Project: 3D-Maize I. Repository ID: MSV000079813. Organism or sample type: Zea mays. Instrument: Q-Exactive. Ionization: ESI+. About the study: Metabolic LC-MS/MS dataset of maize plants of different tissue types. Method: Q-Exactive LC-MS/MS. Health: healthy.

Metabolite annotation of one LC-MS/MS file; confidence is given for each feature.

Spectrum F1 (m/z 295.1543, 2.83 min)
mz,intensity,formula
79.055,16,C6H7+
81.070,31,C6H9+
83.051,19,
93.070,14,
95.050,33,C6H7O+
95.086,19,
105.070,16,C8H9+
107.049,30,C7H7O+
107.086,14,
111.044,100,C6H7O2+
119.086,26,C9H11+
121.065,15,
123.081,19,C8H11O+
131.086,22,C10H11+
133.065,18,C9H9O+
143.085,22,C11H11+
145.101,17,C11H13+
147.080,18,C10H11O+
155.088,19,
157.067,14,
159.080,28,C11H11O+
161.096,14,
162.037,17,
171.117,15,
173.096,34,C12H13O+
183.080,18,
185.132,15,C14H17+
199.112,34,C14H15O+ (C2H8O4 lost)
201.091,32,C13H13O2+ (C3H10O3 lost)
213.131,14,
217.122,19,C14H17O2+ (C2H6O3 lost)
219.101,18,C13H15O3+ (C3H8O2 lost)
231.138,16,
241.122,15,C16H17O2+ (3 H2O lost)
250.053,27,
259.133,21,
Interpretation: Tentative: 4-hydroxy-4-[(1S,2R)-4-oxo-2-[(E)-6-oxohept-1-enyl]cyclopentyl]but-2-enoic acid (C16H22O5, [M+H]+), C(O)(C=CC(=O)O)C1CC(=O)CC1C=CCCCC(C)=O, or a close isomer.

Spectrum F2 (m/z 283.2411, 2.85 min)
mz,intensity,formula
81.070,34,C6H9+
83.087,9,
91.056,5,
93.070,16,C7H9+
95.086,31,C7H11+
97.102,15,C7H13+
105.070,16,C8H9+
107.087,17,
109.102,20,C8H13+
119.086,15,C9H11+
121.101,19,C9H13+
123.118,20,
131.086,12,C10H11+
133.101,31,C10H13+
135.119,16,
145.101,20,C11H13+
147.117,33,C11H15+
149.135,21,
159.117,43,C12H15+
160.123,6,
161.132,21,C12H17+
173.135,28,
174.138,6,
175.148,17,C13H19+
187.148,25,C14H19+ (C7H12 lost)
188.155,5,
189.164,7,C14H21+ (C7H10 lost)
199.148,8,C15H19+ (C6H12 lost)
201.164,19,C15H21+ (C6H10 lost)
203.182,7,
213.164,9,C16H21+ (C5H10 lost)
221.120,7,
227.180,7,C17H23+ (C4H8 lost)
249.116,6,
270.105,6,
283.242,100,C21H31+ precursor
Interpretation: The ion is C21H31+. Confidence 0.95.
Ranked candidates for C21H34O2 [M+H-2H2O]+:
C=CC1CCC2C3C(O)CC4CC(O)CCC4(C)C3CCC12C (12%)
C=CC1CCC2C3CCC4CC(O)CCC4(C)C3CC(O)C12C (9%)
other (79%)

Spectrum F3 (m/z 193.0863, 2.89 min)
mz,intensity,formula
79.055,11,C6H7+
91.055,3,
93.070,10,C7H9+
95.050,3,
105.070,44,C8H9+ (C3H4O3 lost)
106.074,5,
107.086,6,C8H11+ (C3H2O3 lost)
115.054,7,C9H7+ (C2H6O3 lost)
119.086,4,C9H11+ (C2H2O3 lost)
125.060,5,C7H9O2+ (C4H4O lost)
133.065,62,C9H9O+ (C2H4O2 lost)
133.101,5,
134.068,7,
135.044,29,C8H7O2+ (C3H6O lost)
135.117,18,
143.060,4,
145.028,16,C9H5O2+ (C2H8O lost)
147.117,3,
149.132,4,
161.060,100,C10H9O2+ (CH4O lost)
162.063,12,
163.039,6,C9H7O3+ (C2H6 lost)
166.050,27,
177.055,28,C10H9O3+ (CH4 lost)
193.086,12,C11H13O3+ precursor
Interpretation: The ion is C11H13O3+. Class: Phenols. Confidence 1.00.

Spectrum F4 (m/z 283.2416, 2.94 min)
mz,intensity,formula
81.071,34,C6H9+
83.086,13,C6H11+
91.056,9,
93.071,16,
95.086,33,C7H11+
97.102,19,C7H13+
105.071,13,
107.086,21,C8H11+
109.102,23,C8H13+
119.086,16,C9H11+
121.101,24,C9H13+
123.117,23,C9H15+
131.086,12,C10H11+
133.101,33,C10H13+
135.119,27,
145.101,20,C11H13+
147.119,30,
149.133,24,C11H17+
157.103,7,
159.117,46,C12H15+
161.133,24,C12H17+
163.151,7,
173.133,31,C13H17+
175.114,8,
175.148,18,C13H19+
185.135,7,
187.148,24,C14H19+ (C7H12 lost)
189.167,8,
201.164,21,C15H21+ (C6H10 lost)
203.183,8,
213.164,11,C16H21+ (C5H10 lost)
219.138,10,
249.152,7,
265.147,7,
270.057,13,
283.242,100,C21H31+ precursor
Interpretation: The ion is C21H31+. Confidence 0.95.
Ranked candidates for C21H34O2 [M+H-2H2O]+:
C=CC1CCC2C3C(O)CC4CC(O)CCC4(C)C3CCC12C (11%)
C=CC1CCC2C3CCC4CC(O)CCC4(C)C3CC(O)C12C (9%)
other (80%)

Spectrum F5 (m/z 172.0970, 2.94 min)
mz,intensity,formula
83.050,4,
86.061,3,
87.045,100,C4H7O2+ (C4H7NO lost)
88.048,5,
89.071,4,
100.113,4,C6H14N+ (C2O3 lost)
101.060,5,C5H9O2+ (C3H5NO lost)
111.044,9,C6H7O2+ (C2H7NO lost)
129.055,5,C6H9O3+ (C2H5N lost)
148.977,3,
155.070,8,C8H11O3+ (NH3 lost)
172.097,25,C8H14NO3+ precursor
Interpretation: The ion is C8H14NO3+. Confidence 0.99.

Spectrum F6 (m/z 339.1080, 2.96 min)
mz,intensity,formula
81.034,6,C5H5O+
81.071,3,
85.030,14,
97.029,6,C5H5O2+
99.046,4,
109.029,7,C6H5O2+
117.035,4,
120.082,4,
127.039,6,C6H7O3+
131.071,11,C6H11O3+
137.060,13,C8H9O2+
141.020,7,
145.028,31,C9H5O2+
145.052,4,
147.046,3,
177.055,100,C10H9O3+
178.058,14,
209.082,4,C11H13O4+
236.041,3,
265.090,5,
277.147,4,
279.106,4,
311.134,3,
321.099,8,C16H17O7+ (H2O lost)
323.092,6,
Interpretation: The ion is C16H19O8+. Class: Cinnamic acids and derivatives. Confidence 1.00.

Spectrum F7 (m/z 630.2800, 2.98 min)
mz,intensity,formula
84.082,3,
101.072,3,
119.051,7,
124.040,3,
127.040,3,
147.044,100,C9H7O2+
148.048,13,
155.118,39,C8H15N2O+
156.123,3,
172.145,34,C8H18N3O+
177.057,6,
204.105,11,
267.105,3,
277.089,6,
292.206,3,
295.096,15,
318.181,26,C17H24N3O3+
319.189,7,
321.076,11,C19H13O5+
396.143,16,
466.236,20,C26H32N3O5+
467.238,9,
484.243,13,C26H34N3O6+
485.259,6,C34H33N2O+
586.298,6,
630.282,18,C35H40N3O8+ precursor
Interpretation: Ion C35H40N3O8+, likely [M+H]+ of C35H39N3O8; structure open. Confidence 0.92.

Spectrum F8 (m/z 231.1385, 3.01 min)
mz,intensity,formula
79.055,3,
81.035,4,
81.071,3,
85.029,5,C4H5O2+
86.061,5,
87.045,100,C4H7O2+
88.049,3,
91.056,3,
93.071,3,
95.087,4,
101.061,4,
105.071,4,
107.087,4,
109.030,4,
109.102,9,C8H13+
119.086,5,C9H11+
130.087,5,
131.087,5,
143.087,4,
145.103,5,
157.103,3,
158.081,7,
159.083,4,
159.119,6,
171.067,3,
172.097,56,
173.101,5,
185.135,4,
187.114,3,
187.151,5,
231.138,15,C15H19O2+ precursor
Interpretation: The ion is C15H19O2+. May be an in-source fragment. Confidence 0.91.

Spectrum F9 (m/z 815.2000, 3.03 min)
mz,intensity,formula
97.029,10,C5H5O2+
145.028,11,C9H5O2+
147.044,4,C9H7O2+
167.034,6,C8H7O4+
175.041,3,
177.055,57,C10H9O3+
178.061,5,
207.065,7,C11H11O4+
245.085,4,
291.086,4,C15H15O6+
301.070,12,C16H13O6+
315.050,4,C16H11O7+
331.025,4,
331.045,5,C16H11O8+
331.081,100,C17H15O7+
332.085,22,
507.113,7,C23H23O13+
Interpretation: [M+H]+ of C38H38O20: COc1cc(-c2cc(=O)c3c(O)cc(OC4OC(C(=O)O)C(O)C(O)C4OC4OC(COC(=O)C=Cc5ccc(O)cc5)C(O)C(O)C4O)cc3o2)cc(OC)c1O, or an isomer much like it. Confidence 0.90.

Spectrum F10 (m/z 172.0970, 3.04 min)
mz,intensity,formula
83.050,3,
87.045,100,C4H7O2+ (C4H7NO lost)
88.048,5,
89.071,5,
100.112,4,C6H14N+ (C2O3 lost)
101.060,4,C5H9O2+ (C3H5NO lost)
111.044,8,C6H7O2+ (C2H7NO lost)
129.055,5,C6H9O3+ (C2H5N lost)
148.977,4,
155.070,9,C8H11O3+ (NH3 lost)
172.097,24,C8H14NO3+ precursor
Interpretation: The ion is C8H14NO3+. Confidence 0.99.

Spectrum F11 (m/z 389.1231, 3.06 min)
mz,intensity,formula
81.071,4,
86.098,3,
101.072,6,
137.060,100,C8H9O2+
138.063,12,
149.023,57,C8H5O3+
155.071,7,C8H11O3+
156.138,5,
166.052,4,
167.036,8,
174.149,15,
201.058,5,
207.068,4,
217.049,15,C12H9O4+
229.126,3,
233.064,3,
265.086,7,C17H13O3+
293.080,11,C18H13O4+ (C2H8O4 lost)
307.096,15,C19H15O4+ (CH6O4 lost)
308.099,4,
313.112,4,
325.107,21,C19H17O5+ (CH2O2 + H2O lost)
326.110,5,
335.091,10,C20H15O5+ (3 H2O lost)
336.101,3,
343.118,6,C19H19O6+ (CH2O2 lost)
353.102,48,C20H17O6+ (2 H2O lost)
354.105,13,
355.116,8,
Interpretation: Ion C20H21O8+, likely [M+H]+ of C20H20O8; structure open. Confidence 0.94.
Ranked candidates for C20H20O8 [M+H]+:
COc1cc(C2OC(O)C3C(c4ccc(O)c(OC)c4)OC(=O)C23)ccc1O (18%)
COc1cc(C2C(C(=O)O)C(C(=O)O)C2c2ccc(O)c(OC)c2)ccc1O (6%)
COc1cc(C2Oc3c(OC)cc(C=CC(=O)O)cc3C2C(O)O)ccc1O (3%)
COc1cc(C=C(C(=O)O)C(Cc2ccc(O)c(OC)c2)C(=O)O)ccc1O (in silico) (3%)
other (70%)

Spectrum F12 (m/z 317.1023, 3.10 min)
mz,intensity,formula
121.029,29,C7H5O2+
163.039,4,C9H7O3+
181.049,100,C9H9O4+
182.053,12,
Interpretation: Ion C17H17O6+, likely [M+H]+ of C17H16O6; structure open. Confidence 0.99.
Ranked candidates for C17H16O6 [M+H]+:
COc1cc(O)c(C(=O)CC(=O)c2ccc(O)cc2)c(OC)c1 (12%)
other (88%)

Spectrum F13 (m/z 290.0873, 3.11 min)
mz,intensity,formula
81.070,7,C6H9+
84.045,100,C4H6NO+
85.029,14,C4H5O2+
85.049,5,
87.009,3,
87.045,13,C4H7O2+
95.087,3,
101.060,8,C5H9O2+
103.039,18,C4H7O3+
109.030,3,
109.101,9,C8H13+
119.087,3,
121.030,4,
123.117,7,
126.055,27,C6H8NO2+
127.039,6,C6H7O3+
129.018,6,C5H5O4+
133.103,4,
143.096,5,
145.051,4,
147.031,4,
168.066,8,C8H10NO3+
172.097,23,C8H14NO3+
185.099,3,
186.079,4,
186.113,14,
189.039,10,C7H9O6+
189.094,4,
202.107,8,C9H16NO4+ (C2O4 lost)
204.090,4,
227.109,3,
245.085,4,
245.157,3,
256.097,7,
272.081,4,
273.154,4,
Interpretation: Best ion formula, uncertain: C11H16NO8+. Confidence 0.76.

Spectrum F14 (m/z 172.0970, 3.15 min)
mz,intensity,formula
83.050,4,
86.061,3,
87.045,100,C4H7O2+ (C4H7NO lost)
88.048,6,
89.071,6,
100.112,4,C6H14N+ (C2O3 lost)
101.060,5,C5H9O2+ (C3H5NO lost)
111.044,7,C6H7O2+ (C2H7NO lost)
129.055,5,C6H9O3+ (C2H5N lost)
155.070,8,C8H11O3+ (NH3 lost)
172.097,25,C8H14NO3+ precursor
Interpretation: The ion is C8H14NO3+. Confidence 0.99.

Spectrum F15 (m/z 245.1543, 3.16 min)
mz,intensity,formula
79.055,11,C6H7+
81.071,21,C6H9+
87.046,39,
91.055,18,C7H7+
93.070,12,C7H9+
95.086,18,C7H11+
101.060,30,C5H9O2+
105.070,20,C8H9+
107.086,19,C8H11+
113.061,9,
114.093,8,
117.070,25,C9H9+
119.086,19,C9H11+
129.070,13,C10H9+
131.086,38,C10H11+
133.101,18,C10H13+
143.086,26,C11H11+
145.103,20,
157.101,28,C12H13+ (C4H8O2 lost)
159.117,23,C12H15+ (C4H6O2 lost)
171.117,15,C13H15+ (C3H6O2 lost)
172.097,27,
173.135,9,
183.117,11,C14H15+ (C2H6O2 lost)
185.097,13,C13H13O+ (C3H8O lost)
185.133,26,C14H17+ (C2H4O2 lost)
186.113,21,
189.094,11,
199.114,9,
199.148,100,C15H19+ (CH2O2 lost)
200.155,20,
201.130,11,
217.162,8,
227.143,23,C16H19O+ (H2O lost)
229.127,11,
245.154,86,C16H21O2+ precursor
Interpretation: The ion is C16H21O2+. May be an in-source fragment. Confidence 0.99.

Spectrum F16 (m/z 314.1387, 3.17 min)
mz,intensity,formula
121.065,30,C8H9O+ (piece *CCc1ccc(O)cc1)
122.068,3,
145.028,26,C9H5O2+
146.032,3,
177.055,100,C10H9O3+
178.058,13,
282.052,4,
300.063,3,
314.138,20,C18H20NO4+ precursor
Interpretation: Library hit: feruloyltyramine; C18H19NO4; [M+H]+; COc1cc(C=CC(O)=NCCc2ccc(O)cc2)ccc1O.

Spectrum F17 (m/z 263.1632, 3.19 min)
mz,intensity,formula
79.056,25,
81.071,67,C6H9+
83.086,24,C6H11+
91.055,41,C7H7+
93.070,41,C7H9+
95.051,20,
95.086,51,C7H11+
105.070,52,C8H9+
107.086,29,C8H11+
109.102,33,C8H13+
117.070,64,C9H9+
119.086,46,C9H11+
121.102,21,C9H13+
129.070,36,C10H9+
131.087,62,
133.101,52,C10H13+
143.087,41,
145.103,45,
157.101,52,C12H13+
158.081,72,
159.117,49,C12H15+
171.117,22,C13H15+ (C3H8O3 lost)
173.133,34,C13H17+ (C3H6O3 lost)
175.078,20,
177.055,43,C10H9O3+ (C6H14 lost)
185.133,26,C14H17+ (C2H6O3 lost)
199.148,100,C15H19+ (CH2O2 + H2O lost)
200.155,21,
201.128,22,C14H17O+ (C2H6O2 lost)
217.124,24,C14H17O2+ (C2H6O lost)
217.158,33,C15H21O+ (CH2O2 lost)
219.138,37,C14H19O2+ (C2H4O lost)
227.143,30,C16H19O+ (2 H2O lost)
245.119,19,
245.154,73,C16H21O2+ (H2O lost)
247.133,35,C15H19O3+ (CH4 lost)
Interpretation: The ion is C16H23O3+. Another ion of the same compound would help confirm this. Confidence 0.97.

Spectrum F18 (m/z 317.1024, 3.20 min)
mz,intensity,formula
81.071,3,
121.029,37,C7H5O2+
122.033,4,
163.039,5,C9H7O3+
181.028,3,
181.050,100,C9H9O4+
182.056,12,
272.096,9,
317.105,3,C17H17O6+ precursor
Interpretation: The ion is C17H17O6+. May be an in-source fragment. Confidence 0.96.
